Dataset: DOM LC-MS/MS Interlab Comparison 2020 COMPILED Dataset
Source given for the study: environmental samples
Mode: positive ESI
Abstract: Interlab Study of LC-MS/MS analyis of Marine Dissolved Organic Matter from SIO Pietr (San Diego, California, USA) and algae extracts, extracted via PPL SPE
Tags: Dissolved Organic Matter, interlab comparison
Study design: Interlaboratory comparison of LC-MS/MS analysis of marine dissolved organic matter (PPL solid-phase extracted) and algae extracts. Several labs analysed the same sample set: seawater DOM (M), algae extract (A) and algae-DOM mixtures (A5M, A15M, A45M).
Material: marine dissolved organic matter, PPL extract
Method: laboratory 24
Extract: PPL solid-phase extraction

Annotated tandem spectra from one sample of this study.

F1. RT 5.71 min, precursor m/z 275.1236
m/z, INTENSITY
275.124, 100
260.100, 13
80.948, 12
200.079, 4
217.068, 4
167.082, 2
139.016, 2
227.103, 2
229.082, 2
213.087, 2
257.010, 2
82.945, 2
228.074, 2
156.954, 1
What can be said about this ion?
Likely formula C11H18N2O6 ([M+H]+, ion C11H19N2O6+).
Peak assignments: 167.082 = C8H11N2O2+ loss of C3H8O4; 200.079 = C8H12N2O4+•; 213.087 = C9H13N2O4+ loss of C2H6O2; 227.103 = C10H15N2O4+ loss of CH4O2; 228.074 = C9H12N2O5+•; 229.082 = C9H13N2O5+ loss of C2H6O; 260.100 = C10H16N2O6+•; 275.124 = C11H19N2O6+ (precursor)
Chance of each structure for C11H18N2O6 [M+H]+: Palythine-serine, COC1=C(NC(CO)C(=O)O)CC(O)(CO)CC1=N, p=30%; COC1=C(NCO)CC(O)(CO)CC1=NCC(=O)O (in silico), p=3%; something else, p=67%

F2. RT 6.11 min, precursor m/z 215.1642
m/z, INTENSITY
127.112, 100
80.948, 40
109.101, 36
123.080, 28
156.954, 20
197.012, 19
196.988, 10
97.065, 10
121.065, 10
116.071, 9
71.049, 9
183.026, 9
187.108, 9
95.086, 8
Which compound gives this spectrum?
Likely formula C12H22O3 ([M+H]+, ion C12H23O3+).
Peak assignments: 71.049 = C4H7O+ loss of C8H16O2; 95.086 = C7H11+ loss of C5H12O3; 97.065 = C6H9O+ loss of C6H14O2; 109.101 = C8H13+ loss of C4H10O3; 127.112 = C8H15O+ loss of C4H8O2

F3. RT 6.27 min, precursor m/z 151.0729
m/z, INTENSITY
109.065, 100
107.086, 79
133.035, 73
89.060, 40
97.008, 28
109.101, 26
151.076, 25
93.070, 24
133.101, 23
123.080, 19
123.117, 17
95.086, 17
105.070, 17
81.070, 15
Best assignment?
Composition C9H11O2+; not identified further.
Peak assignments: 81.070 = C6H9+ loss of C3H2O2; 93.070 = C7H9+ loss of C2H2O2; 95.086 = C7H11+ loss of C2O2; 105.070 = C8H9+ loss of CH2O2; 107.086 = C8H11+ loss of CO2; 109.065 = C7H9O+ loss of C2H2O; 123.080 = C8H11O+ loss of CO; 151.076 = C9H11O2+ (precursor)

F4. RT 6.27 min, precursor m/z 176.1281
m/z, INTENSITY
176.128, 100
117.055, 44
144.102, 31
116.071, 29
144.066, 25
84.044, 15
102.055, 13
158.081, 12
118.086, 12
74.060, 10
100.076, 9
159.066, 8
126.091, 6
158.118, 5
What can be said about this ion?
Likely formula C8H17NO3 ([M+H]+, ion C8H18NO3+).
Peak assignments: 74.060 = C3H8NO+ loss of C5H10O2; 84.044 = C4H6NO+ loss of C4H12O2; 100.076 = C5H10NO+ loss of C3H8O2; 102.055 = C4H8NO2+ loss of C4H10O; 116.071 = C5H10NO2+ loss of C3H8O; 117.055 = C5H9O3+ loss of C3H9N; 118.086 = C5H12NO2+ loss of C3H6O; 126.091 = C7H12NO+ loss of CH6O2; 144.102 = C7H14NO2+ loss of CH4O; 158.118 = C8H16NO2+ loss of H2O; 176.128 = C8H18NO3+ (precursor)

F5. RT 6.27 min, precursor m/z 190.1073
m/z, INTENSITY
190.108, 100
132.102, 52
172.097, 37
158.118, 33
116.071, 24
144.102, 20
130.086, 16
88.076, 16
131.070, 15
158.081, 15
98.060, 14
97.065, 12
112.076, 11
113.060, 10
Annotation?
Composition C8H16NO4+; not identified further.
Peak assignments: 88.076 = C4H10NO+ loss of C4H6O3; 97.065 = C6H9O+ loss of C2H7NO3; 98.060 = C5H8NO+ loss of C3H8O3; 112.076 = C6H10NO+ loss of C2H6O3; 113.060 = C6H9O2+ loss of C2H7NO2; 116.071 = C5H10NO2+ loss of C3H6O2; 130.086 = C6H12NO2+ loss of C2H4O2; 131.070 = C6H11O3+ loss of C2H5NO; 132.102 = C6H14NO2+ loss of C2H2O2; 144.102 = C7H14NO2+ loss of CH2O2; 158.081 = C7H12NO3+ loss of CH4O; 172.097 = C8H14NO3+ loss of H2O; 190.108 = C8H16NO4+ (precursor)

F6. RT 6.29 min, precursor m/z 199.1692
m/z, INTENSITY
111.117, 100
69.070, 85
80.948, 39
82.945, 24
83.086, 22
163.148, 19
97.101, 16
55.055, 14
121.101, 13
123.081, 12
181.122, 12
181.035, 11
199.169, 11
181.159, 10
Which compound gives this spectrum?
Composition C12H23O2+; not identified further.
Peak assignments: 55.055 = C4H7+ loss of C8H16O2; 69.070 = C5H9+ loss of C7H14O2; 83.086 = C6H11+ loss of C6H12O2; 97.101 = C7H13+ loss of C5H10O2; 111.117 = C8H15+ loss of C4H8O2; 121.101 = C9H13+ loss of C3H10O2; 163.148 = C12H19+ loss of 2 H2O; 181.159 = C12H21O+ loss of H2O; 199.169 = C12H23O2+ (precursor)

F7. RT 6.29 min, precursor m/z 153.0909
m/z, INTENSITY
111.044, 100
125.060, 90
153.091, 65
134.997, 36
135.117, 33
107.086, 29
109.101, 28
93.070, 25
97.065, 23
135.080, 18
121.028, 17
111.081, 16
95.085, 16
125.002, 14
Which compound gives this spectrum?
Composition C9H13O2+; not identified further.
Peak assignments: 93.070 = C7H9+ loss of C2H4O2; 95.085 = C7H11+ loss of C2H2O2; 97.065 = C6H9O+ loss of C3H4O; 107.086 = C8H11+ loss of CH2O2; 109.101 = C8H13+ loss of CO2; 111.044 = C6H7O2+ loss of C3H6; 111.081 = C7H11O+ loss of C2H2O; 125.060 = C7H9O2+ loss of C2H4; 135.080 = C9H11O+ loss of H2O; 153.091 = C9H13O2+ (precursor)

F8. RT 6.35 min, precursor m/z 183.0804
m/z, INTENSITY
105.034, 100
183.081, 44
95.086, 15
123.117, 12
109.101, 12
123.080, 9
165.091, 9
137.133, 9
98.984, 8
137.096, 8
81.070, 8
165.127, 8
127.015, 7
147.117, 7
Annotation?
Likely formula C13H10O ([M+H]+, ion C13H11O+).
Peak assignments: 105.034 = C7H5O+ loss of C6H6; 183.081 = C13H11O+ (precursor)
Chance of each structure for C13H10O [M+H]+: Benzophenone, O=C(c1ccccc1)c1ccccc1, p=36%; something else, p=64%

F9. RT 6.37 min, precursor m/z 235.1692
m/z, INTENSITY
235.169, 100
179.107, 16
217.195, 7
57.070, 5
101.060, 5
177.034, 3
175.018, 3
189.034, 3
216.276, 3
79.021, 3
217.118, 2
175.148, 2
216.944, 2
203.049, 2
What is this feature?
Composition C15H23O2+; not identified further.
Peak assignments: 57.070 = C4H9+ loss of C11H14O2; 101.060 = C5H9O2+ loss of C10H14; 175.148 = C13H19+ loss of C2H4O2; 179.107 = C11H15O2+ loss of C4H8; 235.169 = C15H23O2+ (precursor)
Chance of each structure for C15H22O2 [M+H]+: 3,5-Di-tert-butylsalicylaldehyde, CC(C)(C)c1cc(C=O)c(O)c(C(C)(C)C)c1, p=13%; 3,5-Ditert-butyl-4-hydroxybenzaldehyde, CC(C)(C)c1cc(C=O)cc(C(C)(C)C)c1O, p=4%; something else, p=83%

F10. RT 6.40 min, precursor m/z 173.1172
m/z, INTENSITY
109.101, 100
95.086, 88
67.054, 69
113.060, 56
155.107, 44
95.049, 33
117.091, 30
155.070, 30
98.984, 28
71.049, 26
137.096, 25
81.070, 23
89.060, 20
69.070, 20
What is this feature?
Composition C9H17O3+; not identified further.
Peak assignments: 67.054 = C5H7+ loss of C4H10O3; 69.070 = C5H9+ loss of C4H8O3; 71.049 = C4H7O+ loss of C5H10O2; 81.070 = C6H9+ loss of C3H8O3; 89.060 = C4H9O2+ loss of C5H8O; 95.049 = C6H7O+ loss of C3H10O2; 95.086 = C7H11+ loss of C2H6O3; 109.101 = C8H13+ loss of CH2O2 + H2O; 113.060 = C6H9O2+ loss of C3H8O; 117.091 = C6H13O2+ loss of C3H4O; 137.096 = C9H13O+ loss of 2 H2O; 155.107 = C9H15O2+ loss of H2O

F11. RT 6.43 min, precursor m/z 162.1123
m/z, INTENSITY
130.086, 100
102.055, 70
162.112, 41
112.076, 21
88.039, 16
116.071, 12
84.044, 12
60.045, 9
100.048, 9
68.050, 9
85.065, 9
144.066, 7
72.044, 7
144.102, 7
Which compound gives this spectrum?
Composition C7H16NO3+; not identified further.
Peak assignments: 60.045 = C2H6NO+ loss of C5H10O2; 68.050 = C4H6N+ loss of C3H10O3; 72.044 = C3H6NO+ loss of C4H10O2; 84.044 = C4H6NO+ loss of C3H10O2; 85.065 = C5H9O+ loss of C2H7NO2; 88.039 = C3H6NO2+ loss of C4H10O; 102.055 = C4H8NO2+ loss of C3H8O; 112.076 = C6H10NO+ loss of CH6O2; 116.071 = C5H10NO2+ loss of C2H6O; 130.086 = C6H12NO2+ loss of CH4O; 144.102 = C7H14NO2+ loss of H2O; 162.112 = C7H16NO3+ (precursor)

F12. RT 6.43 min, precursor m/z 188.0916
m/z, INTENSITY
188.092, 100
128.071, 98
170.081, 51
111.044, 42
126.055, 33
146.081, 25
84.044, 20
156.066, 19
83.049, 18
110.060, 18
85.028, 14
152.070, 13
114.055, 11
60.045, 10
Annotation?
Composition C8H14NO4+; not identified further. Class: Organooxygen compounds.
Peak assignments: 60.045 = C2H6NO+ loss of C6H8O3; 83.049 = C5H7O+ loss of C3H7NO3; 84.044 = C4H6NO+ loss of C4H8O3; 85.028 = C4H5O2+ loss of C4H9NO2; 110.060 = C6H8NO+ loss of C2H6O3; 111.044 = C6H7O2+ loss of C2H7NO2; 114.055 = C5H8NO2+ loss of C3H6O2; 126.055 = C6H8NO2+ loss of C2H6O2; 128.071 = C6H10NO2+ loss of C2H4O2; 146.081 = C6H12NO3+ loss of C2H2O; 152.070 = C8H10NO2+ loss of 2 H2O; 156.066 = C7H10NO3+ loss of CH4O; 170.081 = C8H12NO3+ loss of H2O; 188.092 = C8H14NO4+ (precursor)

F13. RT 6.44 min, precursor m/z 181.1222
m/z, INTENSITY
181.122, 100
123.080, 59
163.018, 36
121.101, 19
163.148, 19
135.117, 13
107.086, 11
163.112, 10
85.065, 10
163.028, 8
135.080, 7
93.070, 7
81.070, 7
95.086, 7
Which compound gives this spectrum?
Composition C11H17O2+; not identified further.
Peak assignments: 81.070 = C6H9+ loss of C5H8O2; 85.065 = C5H9O+ loss of C6H8O; 93.070 = C7H9+ loss of C4H8O2; 95.086 = C7H11+ loss of C4H6O2; 107.086 = C8H11+ loss of C3H6O2; 121.101 = C9H13+ loss of C2H4O2; 123.080 = C8H11O+ loss of C3H6O; 135.080 = C9H11O+ loss of C2H6O; 135.117 = C10H15+ loss of CH2O2; 163.112 = C11H15O+ loss of H2O; 181.122 = C11H17O2+ (precursor)
Chance of each structure for C11H16O2 [M+H]+: Dihydroactinidiolide, CC1(C)CCCC2(C)OC(=O)C=C12, p=9%; CC1=C(C)C2(C)CC(=O)OC2(C)C1, p=4%; something else, p=87%

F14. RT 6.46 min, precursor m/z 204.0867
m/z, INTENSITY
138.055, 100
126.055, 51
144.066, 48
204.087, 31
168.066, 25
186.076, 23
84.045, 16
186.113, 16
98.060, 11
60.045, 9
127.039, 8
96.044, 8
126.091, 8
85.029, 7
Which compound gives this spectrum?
Composition C8H14NO5+; not identified further.
Peak assignments: 60.045 = C2H6NO+ loss of C6H8O4; 84.045 = C4H6NO+ loss of C4H8O4; 85.029 = C4H5O2+ loss of C4H9NO3; 96.044 = C5H6NO+ loss of C3H8O4; 98.060 = C5H8NO+ loss of C3H6O4; 126.055 = C6H8NO2+ loss of C2H6O3; 126.091 = C7H12NO+ loss of CH2O4; 127.039 = C6H7O3+ loss of C2H7NO2; 138.055 = C7H8NO2+ loss of CH6O3; 144.066 = C6H10NO3+ loss of C2H4O2; 168.066 = C8H10NO3+ loss of 2 H2O; 186.076 = C8H12NO4+ loss of H2O; 204.087 = C8H14NO5+ (precursor)

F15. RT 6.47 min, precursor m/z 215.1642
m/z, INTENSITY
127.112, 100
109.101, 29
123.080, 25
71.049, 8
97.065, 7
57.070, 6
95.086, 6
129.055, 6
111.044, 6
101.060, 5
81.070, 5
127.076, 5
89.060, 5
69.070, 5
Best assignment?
Likely formula C12H22O3 ([M+H]+, ion C12H23O3+).
Peak assignments: 57.070 = C4H9+ loss of C8H14O3; 69.070 = C5H9+ loss of C7H14O3; 71.049 = C4H7O+ loss of C8H16O2; 81.070 = C6H9+ loss of C6H14O3; 95.086 = C7H11+ loss of C5H12O3; 97.065 = C6H9O+ loss of C6H14O2; 101.060 = C5H9O2+ loss of C7H14O; 109.101 = C8H13+ loss of C4H10O3; 111.044 = C6H7O2+ loss of C6H16O; 127.076 = C7H11O2+ loss of C5H12O; 127.112 = C8H15O+ loss of C4H8O2; 129.055 = C6H9O3+ loss of C6H14

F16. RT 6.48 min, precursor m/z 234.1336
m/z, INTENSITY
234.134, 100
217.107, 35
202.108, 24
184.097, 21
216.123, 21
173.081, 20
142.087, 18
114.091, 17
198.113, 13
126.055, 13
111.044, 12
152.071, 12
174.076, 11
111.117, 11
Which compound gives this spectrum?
Likely formula C10H19NO5 ([M+H]+, ion C10H20NO5+).
Peak assignments: 111.044 = C6H7O2+ loss of C4H13NO3; 111.117 = C8H15+ loss of C2H5NO5; 114.091 = C6H12NO+ loss of C4H8O4; 126.055 = C6H8NO2+ loss of C4H12O3; 142.087 = C7H12NO2+ loss of C3H8O3; 152.071 = C8H10NO2+ loss of C2H10O3; 173.081 = C8H13O4+ loss of C2H7NO; 174.076 = C7H12NO4+ loss of C3H8O; 184.097 = C9H14NO3+ loss of CH6O2; 198.113 = C10H16NO3+ loss of 2 H2O; 202.108 = C9H16NO4+ loss of CH4O; 216.123 = C10H18NO4+ loss of H2O; 217.107 = C10H17O5+ loss of NH3; 234.134 = C10H20NO5+ (precursor)

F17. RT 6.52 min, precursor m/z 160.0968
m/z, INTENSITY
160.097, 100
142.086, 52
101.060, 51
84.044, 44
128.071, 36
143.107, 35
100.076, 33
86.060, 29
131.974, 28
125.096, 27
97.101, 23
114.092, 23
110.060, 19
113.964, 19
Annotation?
Composition C7H14NO3+; not identified further. Possibly formed in the source.
Peak assignments: 84.044 = C4H6NO+ loss of C3H8O2; 86.060 = C4H8NO+ loss of C3H6O2; 100.076 = C5H10NO+ loss of C2H4O2; 101.060 = C5H9O2+ loss of C2H5NO; 110.060 = C6H8NO+ loss of CH6O2; 114.092 = C6H12NO+ loss of CH2O2; 128.071 = C6H10NO2+ loss of CH4O; 142.086 = C7H12NO2+ loss of H2O; 160.097 = C7H14NO3+ (precursor)

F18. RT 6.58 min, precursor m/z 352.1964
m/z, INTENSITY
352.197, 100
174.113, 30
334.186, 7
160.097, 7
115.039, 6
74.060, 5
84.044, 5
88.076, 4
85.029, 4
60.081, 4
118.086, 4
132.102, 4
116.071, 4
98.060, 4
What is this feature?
Composition C15H30NO8+; not identified further.
Peak assignments: 60.081 = C3H10N+; 74.060 = C3H8NO+; 84.044 = C4H6NO+; 85.029 = C4H5O2+; 88.076 = C4H10NO+; 98.060 = C5H8NO+; 115.039 = C5H7O3+; 116.071 = C5H10NO2+; 118.086 = C5H12NO2+; 132.102 = C6H14NO2+; 160.097 = C7H14NO3+ loss of C8H16O5; 174.113 = C8H16NO3+ loss of C7H14O5; 334.186 = C15H28NO7+ loss of H2O; 352.197 = C15H30NO8+ (precursor)

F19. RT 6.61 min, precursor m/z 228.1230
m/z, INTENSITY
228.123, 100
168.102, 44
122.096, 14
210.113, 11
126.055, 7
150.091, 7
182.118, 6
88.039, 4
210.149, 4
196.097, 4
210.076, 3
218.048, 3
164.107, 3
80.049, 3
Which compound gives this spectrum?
Composition C11H18NO4+; not identified further. Class: Carboxylic acids and derivatives.
Peak assignments: 80.049 = C5H6N+ loss of C6H12O4; 88.039 = C3H6NO2+ loss of C8H12O2; 122.096 = C8H12N+ loss of C3H6O4; 126.055 = C6H8NO2+ loss of C5H10O2; 150.091 = C9H12NO+ loss of C2H6O3; 164.107 = C10H14NO+ loss of CH2O2 + H2O; 168.102 = C9H14NO2+ loss of C2H4O2; 182.118 = C10H16NO2+ loss of CH2O2; 196.097 = C10H14NO3+ loss of CH4O; 210.113 = C11H16NO3+ loss of H2O; 228.123 = C11H18NO4+ (precursor)

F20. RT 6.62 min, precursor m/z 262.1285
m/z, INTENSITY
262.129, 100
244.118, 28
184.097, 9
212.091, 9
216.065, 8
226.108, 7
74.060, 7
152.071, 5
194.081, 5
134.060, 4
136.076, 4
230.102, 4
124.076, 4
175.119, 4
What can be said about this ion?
Composition C11H20NO6+; not identified further.
Peak assignments: 74.060 = C3H8NO+ loss of C8H12O5; 124.076 = C7H10NO+ loss of C4H10O5; 134.060 = C8H8NO+ loss of C3H12O5; 136.076 = C8H10NO+ loss of C3H10O5; 152.071 = C8H10NO2+ loss of C3H10O4; 184.097 = C9H14NO3+ loss of C2H6O3; 194.081 = C10H12NO3+ loss of CH8O3; 212.091 = C10H14NO4+ loss of CH6O2; 226.108 = C11H16NO4+ loss of 2 H2O; 230.102 = C10H16NO5+ loss of CH4O; 244.118 = C11H18NO5+ loss of H2O; 262.129 = C11H20NO6+ (precursor)

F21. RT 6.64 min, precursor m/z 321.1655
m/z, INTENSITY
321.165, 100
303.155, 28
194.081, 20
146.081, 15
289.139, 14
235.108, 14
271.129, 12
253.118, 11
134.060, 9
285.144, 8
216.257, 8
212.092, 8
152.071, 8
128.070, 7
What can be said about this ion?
Likely formula C13H24N2O7 ([M+H]+, ion C13H25N2O7+).
Peak assignments: 128.070 = C6H10NO2+ loss of C7H15NO5; 134.060 = C8H8NO+ loss of C5H17NO6; 146.081 = C6H12NO3+ loss of C7H13NO4; 152.071 = C8H10NO2+ loss of C5H15NO5; 194.081 = C10H12NO3+ loss of C3H13NO4; 212.092 = C10H14NO4+ loss of C3H11NO3; 235.108 = C12H15N2O3+ loss of CH10O4; 253.118 = C12H17N2O4+ loss of CH8O3; 271.129 = C12H19N2O5+ loss of CH6O2; 285.144 = C13H21N2O5+ loss of 2 H2O; 289.139 = C12H21N2O6+ loss of CH4O; 303.155 = C13H23N2O6+ loss of H2O; 321.165 = C13H25N2O7+ (precursor)

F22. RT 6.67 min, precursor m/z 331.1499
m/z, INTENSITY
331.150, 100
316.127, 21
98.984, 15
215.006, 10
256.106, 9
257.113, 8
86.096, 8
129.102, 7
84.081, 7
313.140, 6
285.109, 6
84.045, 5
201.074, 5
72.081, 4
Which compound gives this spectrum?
Likely formula C14H22N2O7 ([M+H]+, ion C14H23N2O7+).
Peak assignments: 72.081 = C4H10N+; 84.045 = C4H6NO+; 84.081 = C5H10N+; 86.096 = C5H12N+; 129.102 = C6H13N2O+; 215.006 = C7H5NO7+•; 256.106 = C11H16N2O5+•; 257.113 = C11H17N2O5+ loss of C3H6O2; 285.109 = C12H17N2O6+ loss of C2H6O; 313.140 = C14H21N2O6+ loss of H2O; 316.127 = C13H20N2O7+•; 331.150 = C14H23N2O7+ (precursor)

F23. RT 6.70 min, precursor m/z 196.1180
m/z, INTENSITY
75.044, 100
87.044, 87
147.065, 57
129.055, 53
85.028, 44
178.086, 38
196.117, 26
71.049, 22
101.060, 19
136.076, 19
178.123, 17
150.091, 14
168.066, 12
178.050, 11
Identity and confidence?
Composition C7H18NO5+; not identified further. Class: Organooxygen compounds.
Peak assignments: 71.049 = C4H7O+ loss of C3H11NO4; 75.044 = C3H7O2+ loss of C4H11NO3; 85.028 = C4H5O2+ loss of C3H13NO3; 87.044 = C4H7O2+ loss of C3H11NO3; 101.060 = C5H9O2+ loss of C2H9NO3; 129.055 = C6H9O3+ loss of CH9NO2; 147.065 = C6H11O4+ loss of CH7NO; 196.117 = C7H18NO5+ (precursor)

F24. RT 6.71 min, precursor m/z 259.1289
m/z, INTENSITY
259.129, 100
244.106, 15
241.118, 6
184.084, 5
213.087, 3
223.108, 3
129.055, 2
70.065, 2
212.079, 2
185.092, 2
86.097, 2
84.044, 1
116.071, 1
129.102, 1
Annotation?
Likely formula C11H18N2O5 ([M+H]+, ion C11H19N2O5+).
Peak assignments: 70.065 = C4H8N+ loss of C7H11NO5; 84.044 = C4H6NO+ loss of C7H13NO4; 86.097 = C5H12N+ loss of C6H7NO5; 116.071 = C5H10NO2+ loss of C6H9NO3; 129.055 = C6H9O3+ loss of C5H10N2O2; 129.102 = C6H13N2O+ loss of C5H6O4; 184.084 = C8H12N2O3+•; 185.092 = C8H13N2O3+ loss of C3H6O2; 212.079 = C9H12N2O4+•; 213.087 = C9H13N2O4+ loss of C2H6O; 223.108 = C11H15N2O3+ loss of 2 H2O; 241.118 = C11H17N2O4+ loss of H2O; 244.106 = C10H16N2O5+•; 259.129 = C11H19N2O5+ (precursor)

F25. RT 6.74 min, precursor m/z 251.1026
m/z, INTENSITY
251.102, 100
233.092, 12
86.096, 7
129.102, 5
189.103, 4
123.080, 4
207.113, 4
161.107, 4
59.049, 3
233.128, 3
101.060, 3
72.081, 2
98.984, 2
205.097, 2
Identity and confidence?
Composition C12H15N2O4+; not identified further.
Peak assignments: 59.049 = C3H7O+ loss of C9H8N2O3; 72.081 = C4H10N+ loss of C8H5NO4; 101.060 = C5H9O2+ loss of C7H6N2O2; 123.080 = C8H11O+ loss of C4H4N2O3; 161.107 = C10H13N2+ loss of C2H2O4; 189.103 = C11H13N2O+ loss of CH2O3; 205.097 = C11H13N2O2+ loss of CH2O2; 207.113 = C11H15N2O2+ loss of CO2; 233.092 = C12H13N2O3+ loss of H2O; 251.102 = C12H15N2O4+ (precursor)

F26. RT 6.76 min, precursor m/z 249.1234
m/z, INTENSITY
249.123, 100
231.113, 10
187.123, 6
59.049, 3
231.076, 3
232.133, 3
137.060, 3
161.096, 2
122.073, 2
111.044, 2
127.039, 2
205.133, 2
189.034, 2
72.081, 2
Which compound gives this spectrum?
Composition C13H17N2O3+; not identified further.
Peak assignments: 59.049 = C3H7O+ loss of C10H10N2O2; 72.081 = C4H10N+ loss of C9H7NO3; 111.044 = C6H7O2+ loss of C7H10N2O; 122.073 = C8H10O+•; 127.039 = C6H7O3+ loss of C7H10N2; 137.060 = C8H9O2+ loss of C5H8N2O; 161.096 = C11H13O+ loss of C2H4N2O2; 187.123 = C12H15N2+ loss of CH2O3; 205.133 = C12H17N2O+ loss of CO2; 231.113 = C13H15N2O2+ loss of H2O; 249.123 = C13H17N2O3+ (precursor)

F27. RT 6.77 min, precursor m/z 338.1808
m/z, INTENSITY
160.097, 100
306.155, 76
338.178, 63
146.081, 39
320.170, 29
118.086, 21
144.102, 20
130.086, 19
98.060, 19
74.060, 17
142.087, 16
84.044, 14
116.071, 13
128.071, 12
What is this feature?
Composition C14H28NO8+; not identified further.
Peak assignments: 74.060 = C3H8NO+; 84.044 = C4H6NO+; 98.060 = C5H8NO+; 116.071 = C5H10NO2+; 118.086 = C5H12NO2+; 128.071 = C6H10NO2+; 130.086 = C6H12NO2+; 142.087 = C7H12NO2+ loss of C7H16O6; 144.102 = C7H14NO2+ loss of C7H14O6; 146.081 = C6H12NO3+ loss of C8H16O5; 160.097 = C7H14NO3+ loss of C7H14O5; 306.155 = C13H24NO7+ loss of CH4O; 320.170 = C14H26NO7+ loss of H2O; 338.178 = C14H28NO8+ (precursor)

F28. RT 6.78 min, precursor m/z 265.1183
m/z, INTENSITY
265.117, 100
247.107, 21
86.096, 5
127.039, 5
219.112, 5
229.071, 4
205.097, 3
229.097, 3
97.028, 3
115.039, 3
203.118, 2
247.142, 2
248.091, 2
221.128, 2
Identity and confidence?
Composition C13H17N2O4+; not identified further.
Peak assignments: 86.096 = C5H12N+ loss of C8H5NO4; 97.028 = C5H5O2+ loss of C8H12N2O2; 115.039 = C5H7O3+ loss of C8H10N2O; 127.039 = C6H7O3+ loss of C7H10N2O; 203.118 = C12H15N2O+ loss of CH2O3; 205.097 = C11H13N2O2+ loss of C2H4O2; 219.112 = C12H15N2O2+ loss of CH2O2; 221.128 = C12H17N2O2+ loss of CO2; 229.097 = C13H13N2O2+ loss of 2 H2O; 247.107 = C13H15N2O3+ loss of H2O; 248.091 = C13H14NO4+ loss of NH3; 265.117 = C13H17N2O4+ (precursor)

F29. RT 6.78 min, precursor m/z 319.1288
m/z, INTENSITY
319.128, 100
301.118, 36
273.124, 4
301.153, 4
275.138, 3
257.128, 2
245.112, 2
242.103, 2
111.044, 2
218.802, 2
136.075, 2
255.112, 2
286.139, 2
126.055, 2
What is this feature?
Composition C16H19N2O5+; not identified further.
Peak assignments: 111.044 = C6H7O2+; 126.055 = C6H8NO2+ loss of C10H11NO3; 136.075 = C8H10NO+ loss of C8H9NO4; 242.103 = C11H16NO5+ loss of C5H3N; 255.112 = C15H15N2O2+ loss of CH2O2 + H2O; 257.128 = C15H17N2O2+ loss of CH2O3; 273.124 = C15H17N2O3+ loss of CH2O2; 301.118 = C16H17N2O4+ loss of H2O; 319.128 = C16H19N2O5+ (precursor)

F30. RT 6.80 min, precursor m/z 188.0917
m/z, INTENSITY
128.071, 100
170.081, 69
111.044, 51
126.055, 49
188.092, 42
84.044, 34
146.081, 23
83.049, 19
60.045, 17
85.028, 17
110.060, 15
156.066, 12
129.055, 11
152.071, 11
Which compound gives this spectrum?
Composition C8H14NO4+; not identified further.
Peak assignments: 60.045 = C2H6NO+ loss of C6H8O3; 83.049 = C5H7O+ loss of C3H7NO3; 84.044 = C4H6NO+ loss of C4H8O3; 85.028 = C4H5O2+ loss of C4H9NO2; 110.060 = C6H8NO+ loss of C2H6O3; 111.044 = C6H7O2+ loss of C2H7NO2; 126.055 = C6H8NO2+ loss of C2H6O2; 128.071 = C6H10NO2+ loss of C2H4O2; 129.055 = C6H9O3+ loss of C2H5NO; 146.081 = C6H12NO3+ loss of C2H2O; 152.071 = C8H10NO2+ loss of 2 H2O; 156.066 = C7H10NO3+ loss of CH4O; 170.081 = C8H12NO3+ loss of H2O; 188.092 = C8H14NO4+ (precursor)

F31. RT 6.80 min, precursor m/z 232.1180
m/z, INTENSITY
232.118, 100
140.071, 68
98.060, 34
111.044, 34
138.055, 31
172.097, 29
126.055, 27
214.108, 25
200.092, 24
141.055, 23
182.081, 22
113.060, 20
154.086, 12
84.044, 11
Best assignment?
Composition C10H18NO5+; not identified further.
Peak assignments: 84.044 = C4H6NO+ loss of C6H12O4; 98.060 = C5H8NO+ loss of C5H10O4; 111.044 = C6H7O2+ loss of C4H11NO3; 113.060 = C6H9O2+ loss of C4H9NO3; 126.055 = C6H8NO2+ loss of C4H10O3; 138.055 = C7H8NO2+ loss of C3H10O3; 140.071 = C7H10NO2+ loss of C3H8O3; 141.055 = C7H9O3+ loss of C3H9NO2; 154.086 = C8H12NO2+ loss of C2H6O3; 172.097 = C8H14NO3+ loss of C2H4O2; 182.081 = C9H12NO3+ loss of CH6O2; 200.092 = C9H14NO4+ loss of CH4O; 214.108 = C10H16NO4+ loss of H2O; 232.118 = C10H18NO5+ (precursor)

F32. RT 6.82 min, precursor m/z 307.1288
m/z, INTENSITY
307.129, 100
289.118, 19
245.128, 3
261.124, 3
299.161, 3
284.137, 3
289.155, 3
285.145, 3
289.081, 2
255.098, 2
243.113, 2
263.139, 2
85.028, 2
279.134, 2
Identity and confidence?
Composition C15H19N2O5+; not identified further.
Peak assignments: 85.028 = C4H5O2+; 243.113 = C14H15N2O2+ loss of CH2O2 + H2O; 245.128 = C14H17N2O2+ loss of CH2O3; 255.098 = C11H15N2O5+ loss of C4H4; 261.124 = C14H17N2O3+ loss of CH2O2; 263.139 = C14H19N2O3+ loss of CO2; 279.134 = C14H19N2O4+ loss of CO; 289.118 = C15H17N2O4+ loss of H2O; 307.129 = C15H19N2O5+ (precursor)

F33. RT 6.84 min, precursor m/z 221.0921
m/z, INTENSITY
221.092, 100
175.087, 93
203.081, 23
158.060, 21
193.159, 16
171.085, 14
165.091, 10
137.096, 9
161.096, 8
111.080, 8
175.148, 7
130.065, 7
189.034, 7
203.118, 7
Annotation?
Likely formula C11H12N2O3 ([M+H]+, ion C11H13N2O3+).
Peak assignments: 111.080 = C7H11O+ loss of C4H2N2O2; 130.065 = C9H8N+ loss of C2H5NO3; 137.096 = C9H13O+ loss of C2N2O2; 158.060 = C10H8NO+ loss of CH5NO2; 165.091 = C10H13O2+ loss of CN2O; 175.087 = C10H11N2O+ loss of CH2O2; 203.081 = C11H11N2O2+ loss of H2O; 221.092 = C11H13N2O3+ (precursor)
Chance of each structure for C11H12N2O3 [M+H]+: Oxindolylalanine, NC(CC1C(=O)Nc2ccccc21)C(=O)O, p=47%; something else, p=53%
